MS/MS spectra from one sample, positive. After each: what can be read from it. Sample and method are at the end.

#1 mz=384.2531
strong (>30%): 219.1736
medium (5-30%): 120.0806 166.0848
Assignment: Ion C24H34NO3+, likely [M+H]+ of C24H33NO3; structure open. (p = 1.00).
Peaks:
219.1736 = C15H23O+ (C9H11NO2 lost)
120.0806 = C8H10N+
Ranked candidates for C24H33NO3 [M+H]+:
CC(C)(C)c1cc(CNC(Cc2ccccc2)C(=O)O)cc(C(C)(C)C)c1O (in silico): 14%
other: 86%

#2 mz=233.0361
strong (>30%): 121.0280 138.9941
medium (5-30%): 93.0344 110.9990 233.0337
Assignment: Ion C13H10ClO2+, likely [M+H]+ of C13H9ClO2; structure open. Class: Benzene and substituted derivatives. (p = 0.99).
Peaks:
233.0337 = C13H10ClO2+ (precursor)
138.9941 = C7H4ClO+ (C6H6O lost)
121.0280 = C7H5O2+ (C6H5Cl lost)
110.9990 = C6H4Cl+ (C7H6O2 lost)
Ranked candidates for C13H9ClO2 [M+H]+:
4-Chloro-4'-hydroxybenzophenone, O=C(c1ccc(O)cc1)c1ccc(Cl)cc1: 7%
(4-chlorophenyl)-(2-hydroxyphenyl)methanone, O=C(c1ccc(Cl)cc1)c1ccccc1O: 4%
other: 89%

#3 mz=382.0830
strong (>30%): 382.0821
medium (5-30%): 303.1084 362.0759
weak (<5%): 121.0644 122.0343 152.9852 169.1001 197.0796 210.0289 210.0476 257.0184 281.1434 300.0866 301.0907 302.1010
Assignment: C17H14F3N3O2S, seen as [M+H]+; assigned to celecoxib, Cc1ccc(-c2cc(C(F)(F)F)nn2-c2ccc(S(N)(=O)=O)cc2)cc1. (p = 0.91).
Peaks:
382.0821 = C17H15F3N3O2S+ (precursor)
362.0759 = C17H14F2N3O2S+ (HF lost)
303.1084 = C17H14F3N2+ (HNO2S lost)
302.1010 = C17H13F3N2+•
300.0866 = C17H11F3N2+•
169.1001 = C13H13+
122.0343 = C5H4N3O+
121.0644 = C8H9O+
Ranked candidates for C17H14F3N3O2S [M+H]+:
celecoxib, Cc1ccc(-c2cc(C(F)(F)F)nn2-c2ccc(S(N)(=O)=O)cc2)cc1: 91%
Cc1cccc(-c2cc(C(F)(F)F)nn2-c2ccc(S(N)(=O)=O)cc2)c1: 3%
other: 6%

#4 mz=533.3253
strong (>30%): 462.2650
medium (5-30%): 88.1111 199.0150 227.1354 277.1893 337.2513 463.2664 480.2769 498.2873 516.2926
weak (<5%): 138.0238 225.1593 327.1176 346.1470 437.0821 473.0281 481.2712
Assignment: C26H45NO7S, [M+NH4]+: Taurocholic acid or an isomer (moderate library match). CC(CCC(=O)NCCS(=O)(=O)O)C1CCC2C3C(O)CC4CC(O)CCC4(C)C3CC(O)C12C.
Peaks:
462.2650 = C26H40NO4S+ (H9NO3 lost)

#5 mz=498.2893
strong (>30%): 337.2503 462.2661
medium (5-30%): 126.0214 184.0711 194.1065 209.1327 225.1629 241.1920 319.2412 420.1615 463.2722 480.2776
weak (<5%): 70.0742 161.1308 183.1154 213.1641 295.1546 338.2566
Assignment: The ion is C26H44NO6S+. (p = 1.00).
Peaks:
480.2776 = C26H42NO5S+ (H2O lost)
462.2661 = C26H40NO4S+ (2 H2O lost)
319.2412 = C24H31+ (C2H13NO6S lost)
225.1629 = C17H21+
213.1641 = C16H21+
209.1327 = C16H17+
126.0214 = C2H8NO3S+

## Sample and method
Organism: Homo sapiens
Acquired on: 6545 Q-TOF LC/MS
Project: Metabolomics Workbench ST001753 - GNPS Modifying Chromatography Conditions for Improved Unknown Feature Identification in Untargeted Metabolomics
